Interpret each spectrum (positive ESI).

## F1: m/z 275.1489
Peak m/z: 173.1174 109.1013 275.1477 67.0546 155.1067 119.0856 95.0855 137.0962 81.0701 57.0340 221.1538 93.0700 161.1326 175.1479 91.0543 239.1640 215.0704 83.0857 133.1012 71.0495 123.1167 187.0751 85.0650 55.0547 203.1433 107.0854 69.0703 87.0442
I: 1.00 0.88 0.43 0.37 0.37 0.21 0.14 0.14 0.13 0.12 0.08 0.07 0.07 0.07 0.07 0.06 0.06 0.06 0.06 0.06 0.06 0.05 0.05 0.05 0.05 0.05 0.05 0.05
Ion formula probably C13H23O6+. (p = 0.88). RT = 2.5 min.
Assigned peaks: m/z 55.0547 C4H7+ | m/z 57.0340 C3H5O+ | m/z 67.0546 C5H7+ | m/z 69.0703 C5H9+ | m/z 71.0495 C4H7O+ | m/z 81.0701 C6H9+ | m/z 83.0857 C6H11+ | m/z 85.0650 C5H9O+ | m/z 87.0442 C4H7O2+ | m/z 91.0543 C7H7+ | m/z 93.0700 C7H9+ | m/z 95.0855 C7H11+ | m/z 107.0854 C8H11+ | m/z 109.1013 C8H13+ | m/z 119.0856 C9H11+ | m/z 123.1167 C9H15+ | m/z 137.0962 C9H13O+ | m/z 155.1067 C9H15O2+ | m/z 161.1326 C12H17+ | m/z 173.1174 C9H17O3+ | m/z 187.0751 C12H11O2+ (loss of CH12O4) | m/z 275.1477 C13H23O6+ precursor

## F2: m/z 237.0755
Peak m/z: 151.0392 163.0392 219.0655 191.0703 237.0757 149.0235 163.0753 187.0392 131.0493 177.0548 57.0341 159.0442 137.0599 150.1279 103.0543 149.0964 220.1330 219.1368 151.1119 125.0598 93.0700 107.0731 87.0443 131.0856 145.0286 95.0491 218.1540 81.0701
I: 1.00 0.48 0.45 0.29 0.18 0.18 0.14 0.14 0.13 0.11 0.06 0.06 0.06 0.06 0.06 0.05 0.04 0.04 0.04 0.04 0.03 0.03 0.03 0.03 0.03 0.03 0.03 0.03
C12H13O5+; most likely C12H12O5 as [M+H]+. No structure assigned. (p = 0.78). RT = 2.5 min.
Assigned peaks: m/z 57.0341 C3H5O+ | m/z 103.0543 C8H7+ | m/z 131.0493 C9H7O+ | m/z 137.0599 C8H9O2+ | m/z 149.0235 C8H5O3+ (loss of C4H8O2) | m/z 149.0964 C10H13O+ (loss of C2O4) | m/z 151.0392 C8H7O3+ (loss of C4H6O2) | m/z 159.0442 C10H7O2+ (loss of C2H6O3) | m/z 163.0392 C9H7O3+ (loss of C3H6O2) | m/z 163.0753 C10H11O2+ (loss of C2H2O3) | m/z 177.0548 C10H9O3+ (loss of C2H4O2) | m/z 187.0392 C11H7O3+ (loss of CH6O2) | m/z 191.0703 C11H11O3+ (loss of CH2O2) | m/z 219.0655 C12H11O4+ (loss of H2O) | m/z 237.0757 C12H13O5+ precursor

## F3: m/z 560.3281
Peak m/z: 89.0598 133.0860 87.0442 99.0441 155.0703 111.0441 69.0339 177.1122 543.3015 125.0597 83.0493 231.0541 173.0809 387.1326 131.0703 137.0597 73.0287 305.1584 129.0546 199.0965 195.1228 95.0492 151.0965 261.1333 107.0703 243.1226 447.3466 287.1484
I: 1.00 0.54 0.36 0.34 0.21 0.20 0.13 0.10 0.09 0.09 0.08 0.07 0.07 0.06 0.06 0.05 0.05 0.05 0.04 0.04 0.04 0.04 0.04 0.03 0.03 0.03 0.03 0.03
C24H50NO13+; most likely C24H46O13 as [M+NH4]+. No structure assigned. (p = 0.98). RT = 2.3 min.
Assigned peaks: m/z 69.0339 C4H5O+ | m/z 73.0287 C3H5O2+ | m/z 83.0493 C5H7O+ | m/z 87.0442 C4H7O2+ | m/z 89.0598 C4H9O2+ | m/z 99.0441 C5H7O2+ | m/z 111.0441 C6H7O2+ | m/z 125.0597 C7H9O2+ | m/z 129.0546 C6H9O3+ | m/z 131.0703 C6H11O3+ | m/z 137.0597 C8H9O2+ | m/z 155.0703 C8H11O3+ | m/z 173.0809 C8H13O4+ | m/z 177.1122 C8H17O4+ | m/z 199.0965 C10H15O4+ | m/z 305.1584 C14H25O7+ | m/z 543.3015 C24H47O13+ (loss of NH3)

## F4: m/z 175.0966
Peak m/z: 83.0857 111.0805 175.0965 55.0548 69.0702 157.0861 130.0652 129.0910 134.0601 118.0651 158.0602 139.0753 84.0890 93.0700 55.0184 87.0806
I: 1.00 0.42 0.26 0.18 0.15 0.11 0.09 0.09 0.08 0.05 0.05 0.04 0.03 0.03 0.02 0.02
The ion is C8H15O4+. Likely class: Fatty Acyls. (p = 1.00). RT = 2.4 min.
Assigned peaks: m/z 55.0548 C4H7+ | m/z 69.0702 C5H9+ | m/z 83.0857 C6H11+ (loss of C2H4O4) | m/z 111.0805 C7H11O+ (loss of CH2O2 + H2O) | m/z 129.0910 C7H13O2+ (loss of CH2O2) | m/z 139.0753 C8H11O2+ (loss of 2 H2O) | m/z 157.0861 C8H13O3+ (loss of H2O) | m/z 175.0965 C8H15O4+ precursor

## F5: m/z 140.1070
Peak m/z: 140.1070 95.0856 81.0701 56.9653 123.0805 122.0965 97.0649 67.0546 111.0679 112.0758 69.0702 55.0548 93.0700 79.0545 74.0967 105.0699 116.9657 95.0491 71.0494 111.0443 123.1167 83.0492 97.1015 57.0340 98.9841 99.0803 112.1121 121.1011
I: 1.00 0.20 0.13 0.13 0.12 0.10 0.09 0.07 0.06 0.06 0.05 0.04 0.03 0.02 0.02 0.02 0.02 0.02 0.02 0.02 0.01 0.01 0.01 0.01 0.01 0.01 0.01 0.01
The ion is C8H14NO+. (p = 0.97). RT = 2.6 min.
Assigned peaks: m/z 55.0548 C4H7+ (loss of C4H7NO) | m/z 57.0340 C3H5O+ (loss of C5H9N) | m/z 67.0546 C5H7+ (loss of C3H7NO) | m/z 69.0702 C5H9+ (loss of C3H5NO) | m/z 71.0494 C4H7O+ (loss of C4H7N) | m/z 74.0967 C4H12N+ (loss of C4H2O) | m/z 79.0545 C6H7+ (loss of C2H7NO) | m/z 81.0701 C6H9+ (loss of C2H5NO) | m/z 83.0492 C5H7O+ (loss of C3H7N) | m/z 93.0700 C7H9+ (loss of CH5NO) | m/z 95.0491 C6H7O+ (loss of C2H7N) | m/z 95.0856 C7H11+ (loss of CH3NO) | m/z 97.0649 C6H9O+ (loss of C2H5N) | m/z 97.1015 C7H13+ (loss of HNCO) | m/z 99.0803 C6H11O+ (loss of C2H3N) | m/z 105.0699 C8H9+ (loss of H2O + NH3) | m/z 112.0758 C6H10NO+ (loss of C2H4) | m/z 112.1121 C7H14N+ (loss of CO) | m/z 122.0965 C8H12N+ (loss of H2O) | m/z 123.0805 C8H11O+ (loss of NH3) | m/z 140.1070 C8H14NO+ precursor

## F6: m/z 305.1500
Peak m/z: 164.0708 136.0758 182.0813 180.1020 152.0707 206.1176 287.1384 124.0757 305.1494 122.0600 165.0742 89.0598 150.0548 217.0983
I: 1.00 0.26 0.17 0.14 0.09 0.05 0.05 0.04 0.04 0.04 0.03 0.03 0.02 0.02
The ion is C16H21N2O4+. Likely class: Pyridines and derivatives. (p = 1.00). RT = 2.6 min.
Assigned peaks: m/z 136.0758 C8H10NO+ | m/z 152.0707 C8H10NO2+ | m/z 164.0708 C9H10NO2+ | m/z 180.1020 C10H14NO2+ | m/z 182.0813 C9H12NO3+ | m/z 206.1176 C12H16NO2+ (loss of C4H5NO2) | m/z 287.1384 C16H19N2O3+ (loss of H2O) | m/z 305.1494 C16H21N2O4+ precursor

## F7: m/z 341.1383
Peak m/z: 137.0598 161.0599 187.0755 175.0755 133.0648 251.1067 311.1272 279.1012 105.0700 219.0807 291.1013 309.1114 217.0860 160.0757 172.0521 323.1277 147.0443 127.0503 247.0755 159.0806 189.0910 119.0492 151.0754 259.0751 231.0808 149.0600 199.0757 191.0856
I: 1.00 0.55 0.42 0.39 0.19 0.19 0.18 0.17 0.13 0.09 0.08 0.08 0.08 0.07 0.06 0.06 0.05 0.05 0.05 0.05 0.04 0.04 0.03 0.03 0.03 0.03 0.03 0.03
The ion is C20H21O5+. (p = 1.00). RT = 2.6 min.
Assigned peaks: m/z 105.0700 C8H9+ | m/z 133.0648 C9H9O+ | m/z 137.0598 C8H9O2+ | m/z 147.0443 C9H7O2+ | m/z 159.0806 C11H11O+ | m/z 161.0599 C10H9O2+ | m/z 175.0755 C11H11O2+ | m/z 187.0755 C12H11O2+ | m/z 217.0860 C13H13O3+ | m/z 219.0807 C16H11O+ | m/z 247.0755 C17H11O2+ (loss of C3H10O3) | m/z 251.1067 C17H15O2+ (loss of C3H6O3) | m/z 279.1012 C18H15O3+ (loss of C2H6O2) | m/z 291.1013 C19H15O3+ (loss of CH6O2) | m/z 309.1114 C19H17O4+ (loss of CH4O) | m/z 311.1272 C19H19O4+ (loss of CH2O) | m/z 323.1277 C20H19O4+ (loss of H2O)

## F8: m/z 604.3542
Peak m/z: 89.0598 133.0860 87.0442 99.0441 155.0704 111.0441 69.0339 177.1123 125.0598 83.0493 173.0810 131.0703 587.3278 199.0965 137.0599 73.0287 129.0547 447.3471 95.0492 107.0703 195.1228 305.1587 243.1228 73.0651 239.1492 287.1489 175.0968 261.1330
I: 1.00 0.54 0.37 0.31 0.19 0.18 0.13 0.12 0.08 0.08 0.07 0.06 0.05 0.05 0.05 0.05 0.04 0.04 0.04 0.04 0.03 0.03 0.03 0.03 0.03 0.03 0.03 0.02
C26H54NO14+; most likely C26H50O14 as [M+NH4]+. No structure assigned. (p = 0.97). RT = 2.5 min.
Assigned peaks: m/z 69.0339 C4H5O+ | m/z 73.0287 C3H5O2+ | m/z 83.0493 C5H7O+ | m/z 87.0442 C4H7O2+ | m/z 89.0598 C4H9O2+ | m/z 99.0441 C5H7O2+ | m/z 111.0441 C6H7O2+ | m/z 125.0598 C7H9O2+ | m/z 129.0547 C6H9O3+ | m/z 131.0703 C6H11O3+ | m/z 137.0599 C8H9O2+ | m/z 155.0704 C8H11O3+ | m/z 173.0810 C8H13O4+ | m/z 177.1123 C8H17O4+ | m/z 199.0965 C10H15O4+ | m/z 587.3278 C26H51O14+ (loss of NH3)

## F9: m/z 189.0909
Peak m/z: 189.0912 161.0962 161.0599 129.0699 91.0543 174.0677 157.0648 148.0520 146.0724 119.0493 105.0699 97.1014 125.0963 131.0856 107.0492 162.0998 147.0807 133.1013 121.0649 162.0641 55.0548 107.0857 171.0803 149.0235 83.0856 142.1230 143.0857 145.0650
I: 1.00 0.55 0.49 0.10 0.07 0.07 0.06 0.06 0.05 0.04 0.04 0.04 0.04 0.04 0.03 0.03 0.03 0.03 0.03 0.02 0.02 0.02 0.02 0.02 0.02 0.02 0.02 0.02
The ion is C12H13O2+. Likely class: Benzofurans. (p = 1.00). RT = 2.6 min.
Assigned peaks: m/z 91.0543 C7H7+ (loss of C5H6O2) | m/z 105.0699 C8H9+ (loss of C4H4O2) | m/z 107.0492 C7H7O+ (loss of C5H6O) | m/z 119.0493 C8H7O+ (loss of C4H6O) | m/z 121.0649 C8H9O+ (loss of C4H4O) | m/z 129.0699 C10H9+ (loss of C2H4O2) | m/z 131.0856 C10H11+ (loss of C2H2O2) | m/z 147.0807 C10H11O+ (loss of C2H2O) | m/z 148.0520 C9H8O2+• | m/z 157.0648 C11H9O+ (loss of CH4O) | m/z 161.0599 C10H9O2+ (loss of C2H4) | m/z 161.0962 C11H13O+ (loss of CO) | m/z 174.0677 C11H10O2+• | m/z 189.0912 C12H13O2+ precursor

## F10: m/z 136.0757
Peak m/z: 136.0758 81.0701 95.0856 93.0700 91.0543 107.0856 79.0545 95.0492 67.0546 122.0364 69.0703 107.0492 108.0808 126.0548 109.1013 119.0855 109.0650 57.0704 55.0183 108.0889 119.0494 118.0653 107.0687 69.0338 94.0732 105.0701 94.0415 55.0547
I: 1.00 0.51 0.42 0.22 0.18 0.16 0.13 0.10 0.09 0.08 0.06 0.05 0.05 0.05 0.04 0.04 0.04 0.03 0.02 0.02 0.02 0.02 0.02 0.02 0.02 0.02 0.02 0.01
The ion is C8H10NO+. (p = 1.00). RT = 2.4 min.
Assigned peaks: m/z 55.0183 C3H3O+ (loss of C5H7N) | m/z 67.0546 C5H7+ (loss of C3H3NO) | m/z 69.0703 C5H9+ (loss of C3HNO) | m/z 79.0545 C6H7+ (loss of C2H3NO) | m/z 81.0701 C6H9+ (loss of C2HNO) | m/z 91.0543 C7H7+ (loss of CH3NO) | m/z 93.0700 C7H9+ (loss of HNCO) | m/z 95.0492 C6H7O+ (loss of C2H3N) | m/z 107.0492 C7H7O+ (loss of CH3N) | m/z 108.0808 C7H10N+ (loss of CO) | m/z 109.0650 C7H9O+ (loss of HCN) | m/z 118.0653 C8H8N+ (loss of H2O) | m/z 119.0494 C8H7O+ (loss of NH3) | m/z 136.0758 C8H10NO+ precursor

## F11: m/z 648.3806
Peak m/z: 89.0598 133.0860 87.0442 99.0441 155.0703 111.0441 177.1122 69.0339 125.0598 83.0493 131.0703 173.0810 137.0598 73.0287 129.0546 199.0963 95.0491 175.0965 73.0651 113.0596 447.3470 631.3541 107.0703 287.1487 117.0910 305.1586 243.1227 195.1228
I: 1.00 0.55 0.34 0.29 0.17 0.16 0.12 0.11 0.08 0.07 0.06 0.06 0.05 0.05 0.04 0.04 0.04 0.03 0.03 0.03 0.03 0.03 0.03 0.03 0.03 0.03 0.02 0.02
C28H58NO15+; most likely C28H54O15 as [M+NH4]+. No structure assigned. (p = 0.97). RT = 2.5 min.
Possible structures for C28H54O15 [M+NH4]+ (probability): OCCOCCOCCOCCOCCOCCOC1COC2C(OCCOCCOCCOCCOCCO)COC12 (in silico): 14% | something else: 86%
Assigned peaks: m/z 69.0339 C4H5O+ | m/z 73.0287 C3H5O2+ | m/z 83.0493 C5H7O+ | m/z 87.0442 C4H7O2+ | m/z 89.0598 C4H9O2+ | m/z 99.0441 C5H7O2+ | m/z 111.0441 C6H7O2+ | m/z 125.0598 C7H9O2+ | m/z 129.0546 C6H9O3+ | m/z 131.0703 C6H11O3+ | m/z 137.0598 C8H9O2+ | m/z 155.0703 C8H11O3+ | m/z 173.0810 C8H13O4+ | m/z 177.1122 C8H17O4+ | m/z 199.0963 C10H15O4+

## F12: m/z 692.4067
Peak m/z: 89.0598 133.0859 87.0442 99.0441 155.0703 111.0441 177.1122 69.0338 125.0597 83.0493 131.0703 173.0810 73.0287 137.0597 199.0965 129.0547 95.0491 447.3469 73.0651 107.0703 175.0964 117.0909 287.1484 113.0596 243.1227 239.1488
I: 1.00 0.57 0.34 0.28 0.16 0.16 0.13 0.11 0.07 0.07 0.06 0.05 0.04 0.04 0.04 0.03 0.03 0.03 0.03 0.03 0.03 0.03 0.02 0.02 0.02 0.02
C30H62NO16+; most likely C30H58O16 as [M+NH4]+. No structure assigned. (p = 0.98). RT = 2.6 min.
Assigned peaks: m/z 69.0338 C4H5O+ | m/z 73.0287 C3H5O2+ | m/z 83.0493 C5H7O+ | m/z 87.0442 C4H7O2+ | m/z 89.0598 C4H9O2+ | m/z 99.0441 C5H7O2+ | m/z 111.0441 C6H7O2+ | m/z 125.0597 C7H9O2+ | m/z 131.0703 C6H11O3+ | m/z 137.0597 C8H9O2+ | m/z 155.0703 C8H11O3+ | m/z 173.0810 C8H13O4+ | m/z 177.1122 C8H17O4+

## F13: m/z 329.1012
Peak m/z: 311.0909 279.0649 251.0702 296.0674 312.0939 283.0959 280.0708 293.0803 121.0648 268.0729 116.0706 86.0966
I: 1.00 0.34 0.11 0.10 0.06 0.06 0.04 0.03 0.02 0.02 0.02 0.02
C18H17O6+; most likely C18H16O6 as [M+H]+. No structure assigned. (p = 0.93). RT = 2.4 min.
Assigned peaks: m/z 251.0702 C16H11O3+ (loss of C2H6O3) | m/z 279.0649 C17H11O4+ (loss of CH6O2) | m/z 283.0959 C17H15O4+ (loss of CH2O2) | m/z 311.0909 C18H15O5+ (loss of H2O)

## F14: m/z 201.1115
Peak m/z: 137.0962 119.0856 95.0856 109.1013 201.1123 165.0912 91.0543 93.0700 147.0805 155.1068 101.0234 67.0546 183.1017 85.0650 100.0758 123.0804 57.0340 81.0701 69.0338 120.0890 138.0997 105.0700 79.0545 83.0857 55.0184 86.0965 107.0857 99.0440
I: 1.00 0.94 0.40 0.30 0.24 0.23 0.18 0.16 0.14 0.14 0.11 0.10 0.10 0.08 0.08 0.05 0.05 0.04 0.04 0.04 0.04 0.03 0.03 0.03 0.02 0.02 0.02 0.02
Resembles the [M+H]+ spectrum of Azelaic acid (O=C(O)CCCCCCCC(=O)O, m/z 189.1121); the precursor differs by +C. Likely C10H16O4, observed as [M+H]+. The formula is firmer than the structure. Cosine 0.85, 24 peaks. RT = 2.4 min.
Assigned peaks: m/z 55.0184 C3H3O+ | m/z 67.0546 C5H7+ | m/z 69.0338 C4H5O+ | m/z 79.0545 C6H7+ | m/z 81.0701 C6H9+ | m/z 83.0857 C6H11+ | m/z 85.0650 C5H9O+ | m/z 91.0543 C7H7+ | m/z 93.0700 C7H9+ | m/z 95.0856 C7H11+ | m/z 99.0440 C5H7O2+ | m/z 105.0700 C8H9+ (loss of C2H8O4) | m/z 107.0857 C8H11+ (loss of C2H6O4) | m/z 109.1013 C8H13+ (loss of C2H4O4) | m/z 119.0856 C9H11+ (loss of CH6O4) | m/z 123.0804 C8H11O+ (loss of C2H6O3) | m/z 137.0962 C9H13O+ (loss of CH2O2 + H2O) | m/z 147.0805 C10H11O+ (loss of 3 H2O) | m/z 155.1068 C9H15O2+ (loss of CH2O2) | m/z 165.0912 C10H13O2+ (loss of 2 H2O) | m/z 183.1017 C10H15O3+ (loss of H2O) | m/z 201.1123 C10H17O4+ precursor

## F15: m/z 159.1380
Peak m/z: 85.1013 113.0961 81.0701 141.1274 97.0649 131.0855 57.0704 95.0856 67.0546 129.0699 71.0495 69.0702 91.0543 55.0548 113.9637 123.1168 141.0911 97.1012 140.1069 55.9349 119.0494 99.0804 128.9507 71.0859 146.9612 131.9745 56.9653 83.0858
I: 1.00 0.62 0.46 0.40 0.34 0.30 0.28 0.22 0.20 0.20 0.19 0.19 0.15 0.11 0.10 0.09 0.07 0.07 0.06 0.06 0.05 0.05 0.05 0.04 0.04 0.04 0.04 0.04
C9H19O2+; most likely C9H18O2 as [M+H]+. No structure assigned. (p = 0.92). RT = 2.4 min.
Possible structures for C9H18O2 [M+H]+ (probability): 1-Hydroxynonan-3-one, CCCCCCC(=O)CCO: 45% | 3-(Hydroxymethyl)octan-2-one, CCCCCC(CO)C(C)=O: 5% | 4-ethyl-1-hydroxyheptan-3-one, CCCC(CC)C(=O)CCO: 3% | something else: 47%
Assigned peaks: m/z 55.0548 C4H7+ | m/z 57.0704 C4H9+ | m/z 67.0546 C5H7+ (loss of C4H12O2) | m/z 69.0702 C5H9+ (loss of C4H10O2) | m/z 71.0495 C4H7O+ (loss of C5H12O) | m/z 71.0859 C5H11+ (loss of C4H8O2) | m/z 81.0701 C6H9+ (loss of C3H10O2) | m/z 85.1013 C6H13+ (loss of C3H6O2) | m/z 95.0856 C7H11+ (loss of C2H8O2) | m/z 97.0649 C6H9O+ (loss of C3H10O) | m/z 97.1012 C7H13+ (loss of C2H6O2) | m/z 99.0804 C6H11O+ (loss of C3H8O) | m/z 113.0961 C7H13O+ (loss of C2H6O) | m/z 123.1168 C9H15+ (loss of 2 H2O) | m/z 141.1274 C9H17O+ (loss of H2O)

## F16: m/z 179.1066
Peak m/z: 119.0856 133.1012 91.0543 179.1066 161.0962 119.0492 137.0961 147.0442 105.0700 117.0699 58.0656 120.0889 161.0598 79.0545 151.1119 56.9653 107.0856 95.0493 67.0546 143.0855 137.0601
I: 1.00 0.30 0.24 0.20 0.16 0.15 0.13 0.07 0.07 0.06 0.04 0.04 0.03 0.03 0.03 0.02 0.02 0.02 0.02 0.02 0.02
The ion is C11H15O2+. (p = 1.00). RT = 2.4 min.
Assigned peaks: m/z 91.0543 C7H7+ (loss of C4H8O2) | m/z 105.0700 C8H9+ (loss of C3H6O2) | m/z 117.0699 C9H9+ (loss of C2H6O2) | m/z 119.0492 C8H7O+ (loss of C3H8O) | m/z 119.0856 C9H11+ (loss of C2H4O2) | m/z 137.0961 C9H13O+ (loss of C2H2O) | m/z 161.0962 C11H13O+ (loss of H2O) | m/z 179.1066 C11H15O2+ precursor

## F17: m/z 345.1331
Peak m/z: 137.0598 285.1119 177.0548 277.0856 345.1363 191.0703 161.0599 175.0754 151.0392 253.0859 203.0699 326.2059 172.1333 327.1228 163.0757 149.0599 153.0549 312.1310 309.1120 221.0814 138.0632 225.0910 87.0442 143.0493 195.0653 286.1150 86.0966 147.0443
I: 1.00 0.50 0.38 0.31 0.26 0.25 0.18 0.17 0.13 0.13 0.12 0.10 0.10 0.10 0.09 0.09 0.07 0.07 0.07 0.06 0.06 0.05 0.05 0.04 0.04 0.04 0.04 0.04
C19H21O6+; most likely C19H20O6 as [M+H]+. No structure assigned. (p = 0.91). RT = 2.6 min.
Assigned peaks: m/z 87.0442 C4H7O2+ | m/z 137.0598 C8H9O2+ | m/z 143.0493 C10H7O+ | m/z 149.0599 C9H9O2+ | m/z 151.0392 C8H7O3+ | m/z 153.0549 C8H9O3+ | m/z 161.0599 C10H9O2+ | m/z 163.0757 C10H11O2+ | m/z 175.0754 C11H11O2+ | m/z 177.0548 C10H9O3+ | m/z 191.0703 C11H11O3+ | m/z 195.0653 C10H11O4+ | m/z 203.0699 C12H11O3+ | m/z 221.0814 C12H13O4+ | m/z 225.0910 C15H13O2+ | m/z 253.0859 C16H13O3+ (loss of C3H8O3) | m/z 277.0856 C18H13O3+ (loss of CH8O3) | m/z 285.1119 C17H17O4+ (loss of C2H4O2) | m/z 309.1120 C19H17O4+ (loss of 2 H2O) | m/z 327.1228 C19H19O5+ (loss of H2O) | m/z 345.1363 C19H21O6+ precursor

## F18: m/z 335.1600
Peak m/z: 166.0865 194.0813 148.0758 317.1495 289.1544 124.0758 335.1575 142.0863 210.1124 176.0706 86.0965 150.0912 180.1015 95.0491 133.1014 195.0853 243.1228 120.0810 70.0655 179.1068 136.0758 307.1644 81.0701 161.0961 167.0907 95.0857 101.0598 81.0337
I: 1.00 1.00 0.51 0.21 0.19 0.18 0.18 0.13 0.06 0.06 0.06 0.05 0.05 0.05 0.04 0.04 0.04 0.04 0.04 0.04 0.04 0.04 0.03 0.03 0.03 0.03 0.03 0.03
C17H23N2O5+; most likely C17H22N2O5 as [M+H]+. No structure assigned. (p = 0.74). RT = 2.5 min.
Assigned peaks: m/z 86.0965 C5H12N+ | m/z 95.0491 C6H7O+ | m/z 120.0810 C8H10N+ | m/z 124.0758 C7H10NO+ | m/z 142.0863 C7H12NO2+ | m/z 148.0758 C9H10NO+ | m/z 150.0912 C9H12NO+ | m/z 166.0865 C9H12NO2+ | m/z 176.0706 C10H10NO2+ | m/z 180.1015 C10H14NO2+ | m/z 194.0813 C10H12NO3+ | m/z 210.1124 C11H16NO3+ | m/z 243.1228 C12H19O5+ (loss of C5H4N2) | m/z 289.1544 C16H21N2O3+ (loss of CH2O2) | m/z 317.1495 C17H21N2O4+ (loss of H2O) | m/z 335.1575 C17H23N2O5+ precursor

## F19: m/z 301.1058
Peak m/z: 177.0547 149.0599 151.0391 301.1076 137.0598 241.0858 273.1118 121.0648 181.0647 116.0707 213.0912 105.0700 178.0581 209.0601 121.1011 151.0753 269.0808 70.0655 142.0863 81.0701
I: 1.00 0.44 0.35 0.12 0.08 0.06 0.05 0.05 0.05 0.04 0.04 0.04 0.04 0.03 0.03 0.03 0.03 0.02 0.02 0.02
The ion is C17H17O5+. (p = 1.00). RT = 2.6 min.
Assigned peaks: m/z 121.0648 C8H9O+ | m/z 137.0598 C8H9O2+ | m/z 149.0599 C9H9O2+ | m/z 151.0391 C8H7O3+ | m/z 177.0547 C10H9O3+ | m/z 181.0647 C13H9O+ | m/z 241.0858 C15H13O3+ (loss of C2H4O2) | m/z 273.1118 C16H17O4+ (loss of CO) | m/z 301.1076 C17H17O5+ precursor

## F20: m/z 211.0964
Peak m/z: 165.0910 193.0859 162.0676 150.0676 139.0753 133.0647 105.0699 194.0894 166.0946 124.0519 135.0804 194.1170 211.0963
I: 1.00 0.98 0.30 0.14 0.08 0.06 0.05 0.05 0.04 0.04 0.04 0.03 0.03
C11H15O4+; most likely C11H14O4 as [M+H]+. No structure assigned. Likely class: Organooxygen compounds. (p = 0.94). RT = 2.6 min.
Possible structures for C11H14O4 [M+H]+ (probability): Methylxanthoxylin, COc1cc(OC)c(C(C)=O)c(O)c1C: 15% | Bancroftinone, COc1cc(O)c(C(C)=O)c(OC)c1C: 11% | Dehydromadisone, CCc1c(O)cc(OC)c(C(C)=O)c1O: 5% | something else: 69%
Assigned peaks: m/z 105.0699 C8H9+ | m/z 133.0647 C9H9O+ (loss of C2H6O3) | m/z 139.0753 C8H11O2+ (loss of C3H4O2) | m/z 150.0676 C9H10O2+• | m/z 162.0676 C10H10O2+• | m/z 165.0910 C10H13O2+ (loss of CH2O2) | m/z 193.0859 C11H13O3+ (loss of H2O) | m/z 211.0963 C11H15O4+ precursor

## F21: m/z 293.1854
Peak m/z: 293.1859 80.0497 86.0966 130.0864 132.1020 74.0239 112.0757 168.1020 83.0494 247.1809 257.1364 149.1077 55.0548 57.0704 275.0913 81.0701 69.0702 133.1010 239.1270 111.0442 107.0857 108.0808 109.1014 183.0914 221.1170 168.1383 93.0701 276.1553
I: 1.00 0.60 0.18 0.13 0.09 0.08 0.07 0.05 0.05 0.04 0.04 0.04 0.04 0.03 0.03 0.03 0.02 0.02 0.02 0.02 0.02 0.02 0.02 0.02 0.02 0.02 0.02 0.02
The ion is C16H25N2O3+. Likely class: Carboxylic acids and derivatives. (p = 0.99). RT = 2.6 min.
Assigned peaks: m/z 55.0548 C4H7+ | m/z 57.0704 C4H9+ | m/z 69.0702 C5H9+ | m/z 74.0239 C2H4NO2+ | m/z 80.0497 C5H6N+ | m/z 81.0701 C6H9+ | m/z 83.0494 C5H7O+ | m/z 86.0966 C5H12N+ | m/z 112.0757 C6H10NO+ | m/z 130.0864 C6H12NO2+ | m/z 132.1020 C6H14NO2+ | m/z 149.1077 C9H13N2+ | m/z 168.1020 C9H14NO2+ | m/z 247.1809 C15H23N2O+ (loss of CH2O2) | m/z 293.1859 C16H25N2O3+ precursor

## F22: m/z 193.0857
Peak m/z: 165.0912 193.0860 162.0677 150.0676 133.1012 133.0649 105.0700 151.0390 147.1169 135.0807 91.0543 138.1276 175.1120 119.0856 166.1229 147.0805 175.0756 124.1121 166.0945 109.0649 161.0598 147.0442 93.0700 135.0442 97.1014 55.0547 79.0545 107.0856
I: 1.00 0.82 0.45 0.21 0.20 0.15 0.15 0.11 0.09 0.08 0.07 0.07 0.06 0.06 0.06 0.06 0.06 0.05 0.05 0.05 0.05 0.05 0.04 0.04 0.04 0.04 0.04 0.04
The ion is C11H13O3+. (p = 1.00). RT = 2.6 min.
Assigned peaks: m/z 55.0547 C4H7+ | m/z 91.0543 C7H7+ | m/z 93.0700 C7H9+ | m/z 105.0700 C8H9+ (loss of C3H4O3) | m/z 109.0649 C7H9O+ (loss of C4H4O2) | m/z 119.0856 C9H11+ (loss of C2H2O3) | m/z 133.0649 C9H9O+ (loss of C2H4O2) | m/z 135.0442 C8H7O2+ (loss of C3H6O) | m/z 135.0807 C9H11O+ (loss of C2H2O2) | m/z 147.0442 C9H7O2+ (loss of C2H6O) | m/z 147.0805 C10H11O+ (loss of CH2O2) | m/z 150.0676 C9H10O2+• | m/z 151.0390 C8H7O3+ (loss of C3H6) | m/z 161.0598 C10H9O2+ (loss of CH4O) | m/z 162.0677 C10H10O2+• | m/z 165.0912 C10H13O2+ (loss of CO) | m/z 175.0756 C11H11O2+ (loss of H2O) | m/z 193.0860 C11H13O3+ precursor

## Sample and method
Organism or sample type: Homo sapiens
Acquired on: Q Exactive
Clinical group: healthy
Material: feces
Extract: ethanol-water (9:1)
Method: C18 positive ESI, Q Exactive
Project: Amerindians UrbanizationGradient
